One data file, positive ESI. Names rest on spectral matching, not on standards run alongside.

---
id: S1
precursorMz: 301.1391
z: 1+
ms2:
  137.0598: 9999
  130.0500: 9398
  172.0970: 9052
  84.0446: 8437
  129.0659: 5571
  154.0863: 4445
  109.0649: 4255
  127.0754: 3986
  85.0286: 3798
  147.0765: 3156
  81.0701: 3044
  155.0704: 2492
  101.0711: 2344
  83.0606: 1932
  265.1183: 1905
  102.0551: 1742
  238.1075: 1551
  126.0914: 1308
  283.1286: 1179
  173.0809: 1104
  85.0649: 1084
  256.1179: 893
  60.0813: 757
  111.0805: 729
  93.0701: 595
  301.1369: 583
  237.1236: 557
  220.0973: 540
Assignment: Ion formula C13H21N2O6+; adduct and structure open. Class: Carboxylic acids and derivatives. (p = 1.00). Observed at 1.1 min.
Peak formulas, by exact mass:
301.1369 C13H21N2O6+ precursor
283.1286 C13H19N2O5+ (loss of H2O)
265.1183 C13H17N2O4+ (loss of 2 H2O)
256.1179 C12H18NO5+ (loss of CH3NO)
238.1075 C12H16NO4+ (loss of CH5NO2)
237.1236 C12H17N2O3+ (loss of CH2O2 + H2O)
220.0973 C12H14NO3+ (loss of CH7NO3)
173.0809 C8H13O4+ (loss of C5H8N2O2)
172.0970 C8H14NO3+ (loss of C5H7NO3)
155.0704 C8H11O3+ (loss of C5H10N2O3)
154.0863 C8H12NO2+ (loss of C5H9NO4)
147.0765 C5H11N2O3+ (loss of C8H10O3)
137.0598 C8H9O2+ (loss of C5H12N2O4)
130.0500 C5H8NO3+ (loss of C8H13NO3)
129.0659 C5H9N2O2+ (loss of C8H12O4)
127.0754 C7H11O2+ (loss of C6H10N2O4)
126.0914 C7H12NO+ (loss of C6H9NO5)
111.0805 C7H11O+ (loss of C6H10N2O5)
109.0649 C7H9O+ (loss of C6H12N2O5)
102.0551 C4H8NO2+ (loss of C9H13NO4)
101.0711 C4H9N2O+
93.0701 C7H9+
85.0649 C5H9O+
85.0286 C4H5O2+
84.0446 C4H6NO+
83.0606 C4H7N2+
81.0701 C6H9+
60.0813 C3H10N+

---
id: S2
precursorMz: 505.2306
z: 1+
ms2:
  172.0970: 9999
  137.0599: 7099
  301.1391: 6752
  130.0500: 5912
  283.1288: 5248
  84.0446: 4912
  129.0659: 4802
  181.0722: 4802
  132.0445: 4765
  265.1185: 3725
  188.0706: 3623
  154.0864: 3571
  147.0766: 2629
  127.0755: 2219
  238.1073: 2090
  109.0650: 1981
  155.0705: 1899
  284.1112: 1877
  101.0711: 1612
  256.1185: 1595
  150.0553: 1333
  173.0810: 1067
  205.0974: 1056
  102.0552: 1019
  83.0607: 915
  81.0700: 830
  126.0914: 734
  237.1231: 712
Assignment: Ion C24H33N4O8+, likely [M+H]+ of C24H32N4O8; structure open. Class: Carboxylic acids and derivatives. (p = 0.96). Observed at 1.1 min.
Peak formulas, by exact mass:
301.1391 C13H21N2O6+
284.1112 C11H16N4O5+•
283.1288 C13H19N2O5+
265.1185 C13H17N2O4+
256.1185 C12H18NO5+
238.1073 C12H16NO4+
237.1231 C12H17N2O3+
205.0974 C11H13N2O2+
188.0706 C11H10NO2+
181.0722 C7H9N4O2+
173.0810 C8H13O4+
172.0970 C8H14NO3+
155.0705 C8H11O3+
154.0864 C8H12NO2+
150.0553 C8H8NO2+
147.0766 C5H11N2O3+
137.0599 C8H9O2+
132.0445 C8H6NO+
130.0500 C5H8NO3+
129.0659 C5H9N2O2+
127.0755 C7H11O2+
126.0914 C7H12NO+
109.0650 C7H9O+
102.0552 C4H8NO2+
101.0711 C4H9N2O+
84.0446 C4H6NO+
83.0607 C4H7N2+
81.0700 C6H9+

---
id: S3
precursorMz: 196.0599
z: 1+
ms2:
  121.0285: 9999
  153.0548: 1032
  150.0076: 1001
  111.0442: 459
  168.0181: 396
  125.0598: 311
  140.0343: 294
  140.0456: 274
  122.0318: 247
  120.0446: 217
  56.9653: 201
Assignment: Ion formula C9H10NO4+; adduct and structure open. (p = 1.00). Observed at 1.0 min.
Peak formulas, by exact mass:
153.0548 C8H9O3+ (loss of HNCO)
121.0285 C7H5O2+ (loss of C2H5NO2)
111.0442 C6H7O2+ (loss of C3H3NO2)

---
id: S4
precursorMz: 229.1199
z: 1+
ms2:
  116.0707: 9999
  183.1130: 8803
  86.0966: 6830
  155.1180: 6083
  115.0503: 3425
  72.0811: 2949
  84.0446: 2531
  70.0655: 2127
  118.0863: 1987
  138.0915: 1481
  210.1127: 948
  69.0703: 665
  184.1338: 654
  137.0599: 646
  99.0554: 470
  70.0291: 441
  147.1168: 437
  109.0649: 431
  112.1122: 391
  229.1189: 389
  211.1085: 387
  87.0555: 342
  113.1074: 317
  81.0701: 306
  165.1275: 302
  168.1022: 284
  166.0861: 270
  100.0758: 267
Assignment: Ion C10H17N2O4+, likely [M+H]+ of C10H16N2O4; structure open. Class: Carboxylic acids and derivatives. (p = 0.94). Observed at 1.0 min.
Peak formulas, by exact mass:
229.1189 C10H17N2O4+ precursor
183.1130 C9H15N2O2+ (loss of CH2O2)
155.1180 C8H15N2O+ (loss of C2H2O3)
138.0915 C8H12NO+ (loss of C2H5NO3)
137.0599 C8H9O2+ (loss of C2H8N2O2)
118.0863 C5H12NO2+ (loss of C5H5NO2)
116.0707 C5H10NO2+ (loss of C5H7NO2)
115.0503 C4H7N2O2+ (loss of C6H10O2)
109.0649 C7H9O+ (loss of C3H8N2O3)
99.0554 C4H7N2O+ (loss of C6H10O3)
86.0966 C5H12N+ (loss of C5H5NO4)
84.0446 C4H6NO+ (loss of C6H11NO3)
72.0811 C4H10N+ (loss of C6H7NO4)
70.0655 C4H8N+ (loss of C6H9NO4)
70.0291 C3H4NO+ (loss of C7H13NO3)
69.0703 C5H9+ (loss of C5H8N2O4)

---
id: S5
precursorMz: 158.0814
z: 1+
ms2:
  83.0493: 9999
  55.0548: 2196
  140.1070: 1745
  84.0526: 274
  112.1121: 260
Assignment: Ion formula C7H12NO3+; adduct and structure open. (p = 1.00). Observed at 1.0 min.
Peak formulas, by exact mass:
83.0493 C5H7O+ (loss of C2H5NO2)
55.0548 C4H7+ (loss of C3H5NO3)

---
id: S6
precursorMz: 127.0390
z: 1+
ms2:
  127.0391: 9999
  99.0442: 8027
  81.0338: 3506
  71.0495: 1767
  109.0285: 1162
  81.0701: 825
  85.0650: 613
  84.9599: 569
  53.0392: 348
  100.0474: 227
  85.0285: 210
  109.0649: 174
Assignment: Ion formula C6H7O3+; adduct and structure open. (p = 1.00). Observed at 1.1 min.
Peak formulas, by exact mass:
127.0391 C6H7O3+ precursor
109.0285 C6H5O2+ (loss of H2O)
99.0442 C5H7O2+ (loss of CO)
81.0338 C5H5O+ (loss of CH2O2)
71.0495 C4H7O+ (loss of C2O2)
53.0392 C4H5+ (loss of C2H2O3)

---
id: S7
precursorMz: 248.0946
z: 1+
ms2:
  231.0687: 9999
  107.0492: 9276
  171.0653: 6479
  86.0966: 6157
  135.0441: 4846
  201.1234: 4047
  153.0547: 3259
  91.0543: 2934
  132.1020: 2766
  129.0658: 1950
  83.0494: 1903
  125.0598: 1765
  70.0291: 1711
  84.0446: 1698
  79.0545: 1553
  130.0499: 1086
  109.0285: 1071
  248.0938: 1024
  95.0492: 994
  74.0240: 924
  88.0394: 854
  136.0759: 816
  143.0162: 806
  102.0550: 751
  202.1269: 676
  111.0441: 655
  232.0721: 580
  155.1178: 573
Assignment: Ion formula C10H18NO4S+; adduct and structure open. (p = 0.97). Observed at 1.0 min.
Peak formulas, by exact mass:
248.0938 C10H18NO4S+ precursor
231.0687 C10H15O4S+ (loss of NH3)
171.0653 C8H11O4+ (loss of C2H7NS)
153.0547 C8H9O3+ (loss of C2H9NOS)
143.0162 C6H7O2S+ (loss of C4H11NO2)
135.0441 C8H7O2+ (loss of C2H11NO2S)
125.0598 C7H9O2+ (loss of C3H9NO2S)
111.0441 C6H7O2+ (loss of C4H11NO2S)
109.0285 C6H5O2+ (loss of C4H13NO2S)
107.0492 C7H7O+ (loss of C3H11NO3S)
95.0492 C6H7O+ (loss of C4H11NO3S)
91.0543 C7H7+ (loss of C3H11NO4S)
83.0494 C5H7O+ (loss of C5H11NO3S)
79.0545 C6H7+ (loss of C4H11NO4S)

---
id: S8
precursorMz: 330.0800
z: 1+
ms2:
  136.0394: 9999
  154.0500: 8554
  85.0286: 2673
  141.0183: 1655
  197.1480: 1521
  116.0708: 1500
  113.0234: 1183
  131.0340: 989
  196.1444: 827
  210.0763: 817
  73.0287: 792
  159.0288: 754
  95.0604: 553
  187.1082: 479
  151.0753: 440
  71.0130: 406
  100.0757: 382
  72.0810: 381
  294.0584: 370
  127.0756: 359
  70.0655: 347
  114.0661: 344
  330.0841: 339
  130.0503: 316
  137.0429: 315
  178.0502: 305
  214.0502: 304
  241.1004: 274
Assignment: Ion C13H16NO9+, likely [M+H]+ of C13H15NO9; structure open. Class: Organooxygen compounds. (p = 0.95). Observed at 1.0 min.
Peak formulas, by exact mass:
330.0841 C13H16NO9+ precursor
210.0763 C10H12NO4+ (loss of C3H4O5)
159.0288 C6H7O5+ (loss of C7H9NO4)
154.0500 C7H8NO3+ (loss of C6H8O6)
151.0753 C9H11O2+ (loss of C4H5NO7)
141.0183 C6H5O4+ (loss of C7H11NO5)
136.0394 C7H6NO2+ (loss of C6H10O7)
131.0340 C5H7O4+ (loss of C8H9NO5)
116.0708 C5H10NO2+
113.0234 C5H5O3+
85.0286 C4H5O2+
73.0287 C3H5O2+
71.0130 C3H3O2+

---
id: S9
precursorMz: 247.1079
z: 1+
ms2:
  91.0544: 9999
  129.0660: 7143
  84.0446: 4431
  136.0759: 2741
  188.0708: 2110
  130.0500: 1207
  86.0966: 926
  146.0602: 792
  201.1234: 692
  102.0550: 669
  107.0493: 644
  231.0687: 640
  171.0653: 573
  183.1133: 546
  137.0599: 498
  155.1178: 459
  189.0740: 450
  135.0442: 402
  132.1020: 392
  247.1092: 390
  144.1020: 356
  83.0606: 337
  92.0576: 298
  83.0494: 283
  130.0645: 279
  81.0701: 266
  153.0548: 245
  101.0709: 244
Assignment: C13H14N2O3, [M+H]+: Antineoplaston A10 or an isomer (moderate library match). O=C1CCC(NC(=O)Cc2ccccc2)C(=O)N1. Belongs to Organic acids and derivatives > Carboxylic acids and derivatives. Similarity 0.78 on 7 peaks. Observed at 1.1 min.
Peak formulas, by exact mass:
247.1092 C13H15N2O3+ precursor
136.0759 C8H10NO+ (loss of C5H5NO2)
129.0660 C5H9N2O2+ (loss of C8H6O)
101.0709 C4H9N2O+ (loss of C9H6O2)
91.0544 C7H7+ (loss of C6H8N2O3)
84.0446 C4H6NO+ (loss of C9H9NO2)
83.0606 C4H7N2+ (loss of C9H8O3)

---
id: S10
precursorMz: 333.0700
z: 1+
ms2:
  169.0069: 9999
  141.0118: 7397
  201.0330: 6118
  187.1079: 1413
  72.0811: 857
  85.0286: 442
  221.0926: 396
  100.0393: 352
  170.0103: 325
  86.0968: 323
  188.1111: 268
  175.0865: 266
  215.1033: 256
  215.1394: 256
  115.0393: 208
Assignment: No confident match or formula. Observed at 1.1 min.

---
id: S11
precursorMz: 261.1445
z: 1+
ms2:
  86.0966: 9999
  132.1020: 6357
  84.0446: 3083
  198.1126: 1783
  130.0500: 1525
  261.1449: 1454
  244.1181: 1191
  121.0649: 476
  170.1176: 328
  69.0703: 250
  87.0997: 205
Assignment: Neutral formula C11H20N2O5 ([M+H]+); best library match gamma-Glutamylleucine, SMILES CC(C)CC(NC(=O)CCC(N)C(=O)O)C(=O)O. No standard was run, so an isomer is possible. Class: Organic acids and derivatives > Carboxylic acids and derivatives. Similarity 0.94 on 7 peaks. Observed at 1.0 min.
Peak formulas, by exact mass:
261.1449 C11H21N2O5+ precursor
244.1181 C11H18NO5+ (loss of NH3)
198.1126 C10H16NO3+ (loss of CH5NO2)
170.1176 C9H16NO2+ (loss of C2H5NO3)
132.1020 C6H14NO2+ (loss of C5H7NO3)
130.0500 C5H8NO3+ (loss of C6H13NO2)
86.0966 C5H12N+ (loss of C6H9NO5)
84.0446 C4H6NO+ (loss of C7H15NO4)

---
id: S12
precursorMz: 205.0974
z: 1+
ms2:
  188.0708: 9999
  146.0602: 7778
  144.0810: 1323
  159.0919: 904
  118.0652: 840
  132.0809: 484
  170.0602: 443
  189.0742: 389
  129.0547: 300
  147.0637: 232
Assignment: Putatively Tryptophan (C11H12N2O2, [M+H]+): c1cccc2c(CC(N)C(=O)O)c[nH]c12 The isomer O=C(O)CNCc1c[nH]c2ccccc12 fits about as well. Class: Indoles and derivatives. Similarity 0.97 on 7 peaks. Observed at 1.0 min.
Peak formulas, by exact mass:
188.0708 C11H10NO2+ (loss of NH3)
170.0602 C11H8NO+ (loss of H2O + NH3)
159.0919 C10H11N2+ (loss of CH2O2)
146.0602 C9H8NO+ (loss of C2H5NO)
144.0810 C10H10N+ (loss of CH3NO2)
132.0809 C9H10N+ (loss of C2H3NO2)
118.0652 C8H8N+ (loss of C3H5NO2)

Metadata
Organism: Homo sapiens
Acquired on: Q Exactive
Clinical group: healthy
Material: urine
Extract: methanol
Method: C18 positive ESI, Q Exactive
Project: Amerindians UrbanizationGradient
MassIVE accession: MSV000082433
